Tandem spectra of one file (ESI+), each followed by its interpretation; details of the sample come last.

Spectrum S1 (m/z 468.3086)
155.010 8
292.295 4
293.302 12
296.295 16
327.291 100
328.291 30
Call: [M+H]+ of LPE 17:0, C22H46NO7P (rule-based lipid annotation). tR 7.3 min.
Peak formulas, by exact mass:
155.010 = C3H8O5P+
296.295 = C19H38NO+
327.291 = C20H39O3+

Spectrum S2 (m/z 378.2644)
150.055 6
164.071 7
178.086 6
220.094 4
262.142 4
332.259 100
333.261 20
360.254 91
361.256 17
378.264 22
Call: Composition C22H36NO4+; not identified further. tR 8.6 min.
Peak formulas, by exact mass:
150.055 = C8H8NO2+
164.071 = C9H10NO2+
178.086 = C10H12NO2+
262.142 = C15H20NO3+
332.259 = C21H34NO2+
360.254 = C22H34NO3+
378.264 = precursor

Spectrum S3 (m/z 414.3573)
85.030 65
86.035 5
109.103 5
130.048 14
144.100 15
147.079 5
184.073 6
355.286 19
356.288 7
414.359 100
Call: Lipid: CAR 17:0 (C24H47NO4, [M+H]+). tR 7.6 min.
Peak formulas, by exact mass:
355.286 = C21H39O4+
414.359 = precursor

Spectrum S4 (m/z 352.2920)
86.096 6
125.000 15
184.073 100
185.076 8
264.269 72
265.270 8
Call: No confident match or formula. tR 8.9 min.

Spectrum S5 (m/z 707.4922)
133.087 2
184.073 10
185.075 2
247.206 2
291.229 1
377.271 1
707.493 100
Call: No annotation. tR 8.1 min.

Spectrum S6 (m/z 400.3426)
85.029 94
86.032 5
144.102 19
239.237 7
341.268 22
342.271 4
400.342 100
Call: Composition C23H46NO4+; not identified further. Likely class: Fatty Acyls. tR 7.4 min.
Peak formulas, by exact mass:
85.029 = C4H5O2+
144.102 = C7H14NO2+
239.237 = C16H31O+
341.268 = C20H37O4+
400.342 = precursor

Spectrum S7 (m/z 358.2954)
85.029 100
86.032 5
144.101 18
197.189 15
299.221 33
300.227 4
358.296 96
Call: acylcarnitine; CAR 13:0; C20H39NO4; [M+H]+. tR 6.3 min.
Peak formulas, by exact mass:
85.029 = C4H5O2+
144.101 = C7H14NO2+
197.189 = C13H25O+
299.221 = C17H31O4+
358.296 = precursor

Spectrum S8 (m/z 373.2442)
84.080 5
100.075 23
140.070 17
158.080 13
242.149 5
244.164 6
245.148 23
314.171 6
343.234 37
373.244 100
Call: Composition C17H33N4O5+; not identified further. tR 0.3 min.
Peak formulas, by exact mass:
84.080 = C5H10N+
100.075 = C5H10NO+
140.070 = C7H10NO2+
158.080 = C7H12NO3+
242.149 = C11H20N3O3+
244.164 = C11H22N3O3+
245.148 = C11H21N2O4+
314.171 = C14H24N3O5+
343.234 = C16H31N4O4+
373.244 = precursor

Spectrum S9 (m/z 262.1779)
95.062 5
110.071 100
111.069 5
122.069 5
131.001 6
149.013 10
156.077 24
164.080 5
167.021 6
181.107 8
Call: Not annotated. tR 6.0 min.

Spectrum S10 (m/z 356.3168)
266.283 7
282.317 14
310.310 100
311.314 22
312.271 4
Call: C21H42NO3+; most likely C21H41NO3 as [M+H]+. No structure assigned. tR 7.6 min.
Peak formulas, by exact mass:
266.283 = C18H36N+
282.317 = C19H40N+
310.310 = C20H40NO+

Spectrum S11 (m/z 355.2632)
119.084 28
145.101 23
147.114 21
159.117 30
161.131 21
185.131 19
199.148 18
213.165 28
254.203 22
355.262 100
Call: Composition C24H35O2+; not identified further. Likely class: Steroids and steroid derivatives. tR 5.7 min.
Peak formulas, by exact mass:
145.101 = C11H13+
159.117 = C12H15+
161.131 = C12H17+
185.131 = C14H17+
199.148 = C15H19+
213.165 = C16H21+
355.262 = precursor

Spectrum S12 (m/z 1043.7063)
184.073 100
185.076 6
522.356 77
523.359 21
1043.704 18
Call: Composition C52H105N2O14P2+; not identified further. Likely class: Glycerophospholipids. tR 7.1 min.

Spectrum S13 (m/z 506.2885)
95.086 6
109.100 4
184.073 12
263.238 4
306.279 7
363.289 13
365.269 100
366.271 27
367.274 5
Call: Composition C24H45NO8P+; not identified further. Likely class: Glycerophospholipids. tR 7.0 min.
Peak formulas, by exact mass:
95.086 = C7H11+
109.100 = C8H13+
263.238 = C18H31O+
306.279 = C20H36NO+
363.289 = C23H39O3+
365.269 = C22H37O4+

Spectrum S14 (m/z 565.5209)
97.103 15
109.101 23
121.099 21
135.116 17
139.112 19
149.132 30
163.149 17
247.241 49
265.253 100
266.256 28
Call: Composition C36H69O4+; not identified further. Likely class: Fatty Acyls. tR 9.1 min.
Peak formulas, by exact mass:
109.101 = C8H13+
135.116 = C10H15+
139.112 = C9H15O+
149.132 = C11H17+
247.241 = C18H31+
265.253 = C18H33O+

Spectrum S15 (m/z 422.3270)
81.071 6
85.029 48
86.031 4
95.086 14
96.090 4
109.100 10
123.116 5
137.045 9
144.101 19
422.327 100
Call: [M+H]+ of CAR 18:3, C25H43NO4 (rule-based lipid annotation). tR 6.8 min.
Peak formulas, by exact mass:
81.071 = C6H9+
85.029 = C4H5O2+
95.086 = C7H11+
109.100 = C8H13+
123.116 = C9H15+
144.101 = C7H14NO2+
422.327 = precursor

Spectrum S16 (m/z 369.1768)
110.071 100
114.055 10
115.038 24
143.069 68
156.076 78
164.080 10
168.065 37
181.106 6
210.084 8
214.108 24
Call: C16H25N4O6+; most likely C16H24N4O6 as [M+H]+. No structure assigned. Likely class: Peptidomimetics. tR 1.2 min.
Peak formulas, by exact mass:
110.071 = C5H8N3+
114.055 = C5H8NO2+
115.038 = C5H7O3+
143.069 = C7H11O3+
156.076 = C6H10N3O2+
168.065 = C8H10NO3+
181.106 = C7H17O5+
214.108 = C10H16NO4+
Ranked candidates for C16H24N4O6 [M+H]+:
21% CCOC(=O)CCCC(=O)NCCC(=O)NC(Cc1cnc[nH]1)C(=O)O (in silico)
79% not listed

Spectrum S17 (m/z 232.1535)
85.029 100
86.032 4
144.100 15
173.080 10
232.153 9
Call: C11H21NO4, seen as [M+H]+: CAR 4:0. Class: acylcarnitine. tR 0.6 min.
Peak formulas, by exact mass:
85.029 = C4H5O2+
144.100 = C7H14NO2+
173.080 = C8H13O4+
232.153 = precursor

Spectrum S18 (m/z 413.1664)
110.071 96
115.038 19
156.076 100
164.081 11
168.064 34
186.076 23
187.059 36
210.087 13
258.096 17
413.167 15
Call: C17H25N4O8+; most likely C17H24N4O8 as [M+H]+. No structure assigned. Likely class: Peptidomimetics. tR 0.7 min.
Peak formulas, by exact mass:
110.071 = C5H8N3+
115.038 = C5H7O3+
156.076 = C6H10N3O2+
164.081 = C8H10N3O+
186.076 = C8H12NO4+
210.087 = C9H12N3O3+
258.096 = C11H16NO6+
413.167 = precursor

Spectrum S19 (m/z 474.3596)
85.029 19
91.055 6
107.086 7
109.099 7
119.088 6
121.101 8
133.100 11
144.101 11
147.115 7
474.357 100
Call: Composition C29H48NO4+; not identified further. tR 7.3 min.
Peak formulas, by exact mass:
85.029 = C4H5O2+
91.055 = C7H7+
107.086 = C8H11+
121.101 = C9H13+
133.100 = C10H13+
144.101 = C7H14NO2+
474.357 = precursor

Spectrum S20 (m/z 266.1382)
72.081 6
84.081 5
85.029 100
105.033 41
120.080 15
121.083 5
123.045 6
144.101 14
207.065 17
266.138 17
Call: Composition C14H20NO4+; not identified further. Likely class: Benzene and substituted derivatives. tR 2.2 min.
Peak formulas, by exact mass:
72.081 = C4H10N+
84.081 = C5H10N+
85.029 = C4H5O2+
105.033 = C7H5O+
120.080 = C8H10N+
144.101 = C7H14NO2+
207.065 = C11H11O4+
266.138 = precursor
Ranked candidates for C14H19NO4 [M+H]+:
30% Benzoyl-carnitine, C[N+](C)(C)CC(CC(=O)[O-])OC(=O)c1ccccc1
70% not listed

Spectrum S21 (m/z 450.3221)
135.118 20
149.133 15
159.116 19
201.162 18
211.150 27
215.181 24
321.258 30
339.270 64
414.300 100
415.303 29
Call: glycodeoxycholic acid, C26H43NO5, [M+H]+, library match (level 2). SMILES CC(CCC(=O)NCC(=O)O)C1CCC2C3CCC4CC(O)CCC4(C)C3CC(O)C12C. (Lipids and lipid-like molecules / Steroids and steroid derivatives). tR 5.9 min.
Peak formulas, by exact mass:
135.118 = C10H15+
149.133 = C11H17+
159.116 = C12H15+
201.162 = C15H21+
215.181 = C16H23+
321.258 = C24H33+
339.270 = C24H35O+
414.300 = C26H40NO3+

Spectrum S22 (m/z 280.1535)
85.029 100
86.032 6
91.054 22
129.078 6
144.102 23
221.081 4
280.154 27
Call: Composition C15H22NO4+; not identified further. Likely class: Fatty Acyls. tR 2.7 min.
Peak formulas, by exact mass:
85.029 = C4H5O2+
91.054 = C7H7+
144.102 = C7H14NO2+
221.081 = C12H13O4+
280.154 = precursor

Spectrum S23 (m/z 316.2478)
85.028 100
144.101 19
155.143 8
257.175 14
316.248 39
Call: CAR 10:0, C17H33NO4, [M+H]+ (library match). Belongs to acylcarnitine. tR 5.4 min.
Peak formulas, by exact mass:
85.028 = C4H5O2+
144.101 = C7H14NO2+
155.143 = C10H19O+
257.175 = C14H25O4+
316.248 = precursor

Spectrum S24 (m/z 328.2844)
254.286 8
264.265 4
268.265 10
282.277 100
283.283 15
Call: C19H38NO3+; most likely C19H37NO3 as [M+H]+. No structure assigned. tR 6.9 min.
Peak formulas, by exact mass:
268.265 = C17H34NO+
282.277 = C18H36NO+

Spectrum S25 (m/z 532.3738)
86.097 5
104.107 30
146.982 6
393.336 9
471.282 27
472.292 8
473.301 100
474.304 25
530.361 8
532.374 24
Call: [M+Na]+ of C26H56NO6P. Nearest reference: LPC O-18:0; the fit is partial. Class: ether lysophosphatidylcholine. tR 7.8 min.
Peak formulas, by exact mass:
86.097 = C5H12N+
104.107 = C5H14NO+
146.982 = C2H5NaO4P+
473.301 = C23H47NaO6P+
532.374 = precursor

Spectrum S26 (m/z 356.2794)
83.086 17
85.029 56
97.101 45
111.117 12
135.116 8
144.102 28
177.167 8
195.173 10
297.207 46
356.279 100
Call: Fragments are those of a acylcarnitine. Mass fits CAR 13:1, C20H37NO4, as [M+H]+. tR 6.1 min.
Peak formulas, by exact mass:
83.086 = C6H11+
85.029 = C4H5O2+
97.101 = C7H13+
111.117 = C8H15+
135.116 = C10H15+
144.102 = C7H14NO2+
195.173 = C13H23O+
297.207 = C17H29O4+
356.279 = precursor

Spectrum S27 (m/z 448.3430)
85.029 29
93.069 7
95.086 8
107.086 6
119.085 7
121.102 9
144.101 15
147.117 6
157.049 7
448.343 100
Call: [M+H]+ of CAR 20:4, C27H45NO4; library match, given at the level the spectrum supports. Belongs to acylcarnitine. tR 7.2 min.
Peak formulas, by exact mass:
85.029 = C4H5O2+
93.069 = C7H9+
95.086 = C7H11+
107.086 = C8H11+
119.085 = C9H11+
121.102 = C9H13+
144.101 = C7H14NO2+
147.117 = C11H15+
157.049 = C7H9O4+
448.343 = precursor

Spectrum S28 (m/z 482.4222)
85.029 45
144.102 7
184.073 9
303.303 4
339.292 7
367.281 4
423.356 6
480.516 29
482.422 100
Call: Composition C29H56NO4+; not identified further. Likely class: Fatty Acyls. tR 8.8 min.
Peak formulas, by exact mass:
85.029 = C4H5O2+
144.102 = C7H14NO2+
303.303 = C22H39+
367.281 = C22H39O4+
482.422 = precursor

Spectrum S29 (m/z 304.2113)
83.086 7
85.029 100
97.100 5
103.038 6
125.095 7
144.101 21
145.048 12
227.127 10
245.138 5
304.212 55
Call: [M+H]+ of CAR 8:0;O, C15H29NO5 (rule-based lipid annotation). tR 3.8 min.
Peak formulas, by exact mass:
83.086 = C6H11+
85.029 = C4H5O2+
97.100 = C7H13+
103.038 = C4H7O3+
125.095 = C8H13O+
144.101 = C7H14NO2+
227.127 = C12H19O4+
245.138 = C12H21O5+
304.212 = precursor

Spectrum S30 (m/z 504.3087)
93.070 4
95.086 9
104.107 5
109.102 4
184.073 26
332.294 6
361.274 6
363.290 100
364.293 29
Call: Composition C25H47NO7P+; not identified further. Likely class: Glycerophospholipids. tR 6.9 min.
Peak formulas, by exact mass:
93.070 = C7H9+
95.086 = C7H11+
104.107 = C5H14NO+
109.102 = C8H13+
332.294 = C22H38NO+
361.274 = C23H37O3+
363.290 = C23H39O3+

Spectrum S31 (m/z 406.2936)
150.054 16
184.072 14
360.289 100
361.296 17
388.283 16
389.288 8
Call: C24H40NO4+; most likely C24H39NO4 as [M+H]+. No structure assigned. tR 8.4 min.
Peak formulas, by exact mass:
150.054 = C8H8NO2+
360.289 = C23H38NO2+
388.283 = C24H38NO3+

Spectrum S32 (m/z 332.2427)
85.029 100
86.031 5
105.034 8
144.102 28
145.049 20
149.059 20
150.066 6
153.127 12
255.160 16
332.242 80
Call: Lipid: CAR 10:0;O (C17H33NO5, [M+H]+). tR 4.7 min.
Peak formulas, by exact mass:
85.029 = C4H5O2+
105.034 = C7H5O+
144.102 = C7H14NO2+
145.049 = C6H9O4+
149.059 = C9H9O2+
153.127 = C10H17O+
255.160 = C14H23O4+
332.242 = precursor

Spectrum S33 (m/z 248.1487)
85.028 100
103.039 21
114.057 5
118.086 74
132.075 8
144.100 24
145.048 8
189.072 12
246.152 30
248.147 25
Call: acylcarnitine; CAR 4:0;O; C11H21NO5; [M+H]+. tR 0.4 min.
Peak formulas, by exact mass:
85.028 = C4H5O2+
103.039 = C4H7O3+
118.086 = C5H12NO2+
144.100 = C7H14NO2+
145.048 = C6H9O4+
248.147 = precursor

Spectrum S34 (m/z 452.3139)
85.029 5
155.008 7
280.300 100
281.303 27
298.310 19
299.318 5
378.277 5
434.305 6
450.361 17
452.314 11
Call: [M+H]+ of LPE O-17:1, C22H46NO6P. tR 7.4 min.
Peak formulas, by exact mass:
85.029 = C4H5O2+
280.300 = C19H38N+
298.310 = C19H40NO+
378.277 = C19H41NO4P+
434.305 = C22H45NO5P+
452.314 = precursor

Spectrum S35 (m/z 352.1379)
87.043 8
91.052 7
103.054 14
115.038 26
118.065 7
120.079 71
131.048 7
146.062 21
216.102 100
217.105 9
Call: C17H22NO7+; most likely C17H21NO7 as [M+H]+. No structure assigned. Likely class: Carboxylic acids and derivatives. tR 4.3 min.
Peak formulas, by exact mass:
87.043 = C4H7O2+
103.054 = C8H7+
115.038 = C5H7O3+
118.065 = C8H8N+
120.079 = C8H10N+
131.048 = C9H7O+
216.102 = C13H14NO2+

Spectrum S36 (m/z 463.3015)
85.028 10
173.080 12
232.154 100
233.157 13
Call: Composition C22H43N2O8+; not identified further. tR 0.7 min.
Peak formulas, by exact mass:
85.028 = C4H5O2+
173.080 = C8H13O4+
232.154 = C11H22NO4+

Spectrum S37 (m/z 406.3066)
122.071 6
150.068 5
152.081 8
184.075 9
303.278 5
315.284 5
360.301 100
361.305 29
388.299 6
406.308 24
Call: C23H40N3O3+; most likely C23H39N3O3 as [M+H]+. No structure assigned. tR 7.7 min.
Peak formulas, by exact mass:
122.071 = C6H8N3+
152.081 = C7H10N3O+
303.278 = C20H35N2+
360.301 = C22H38N3O+
406.308 = precursor

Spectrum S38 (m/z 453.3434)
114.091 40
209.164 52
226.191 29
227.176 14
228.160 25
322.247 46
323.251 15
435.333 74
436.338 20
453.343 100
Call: Composition C24H45N4O4+; not identified further. tR 3.7 min.
Peak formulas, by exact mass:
114.091 = C6H12NO+
209.164 = C12H21N2O+
226.191 = C12H24N3O+
227.176 = C12H23N2O2+
228.160 = C12H22NO3+
322.247 = C18H32N3O2+
435.333 = C24H43N4O3+
453.343 = precursor

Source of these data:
Source given for the study: food metagenome
Mass spectrometer: maXis
Method: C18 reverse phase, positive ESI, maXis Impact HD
Material: food
Extract: ethanol-water
Project: GFOP - Food - Plate1-26;28
Repository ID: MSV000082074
